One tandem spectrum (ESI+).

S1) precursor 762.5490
strong (>30%): 762.549 [C44H77NO7P+ precursor]
weak (<5%): 184.074 348.290 [C22H38NO2+] 480.299 [C27H45O5P+•] 704.610 760.607
Assignment: ether phosphatidylcholine; PC O-36:7; C44H76NO7P; [M+H]+. It comes off at 9.6 min.

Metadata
Source: Kyphosus hawaiiensis
Mass spectrometer: maXis
Preparation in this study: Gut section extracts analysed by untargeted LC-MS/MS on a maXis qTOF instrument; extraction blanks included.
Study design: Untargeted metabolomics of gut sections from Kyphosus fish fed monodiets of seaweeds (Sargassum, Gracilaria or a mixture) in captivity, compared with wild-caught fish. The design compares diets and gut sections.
Sample metadata: setting: wild-caught; material: gut (foregut or midgut); treatment: wild diet
Data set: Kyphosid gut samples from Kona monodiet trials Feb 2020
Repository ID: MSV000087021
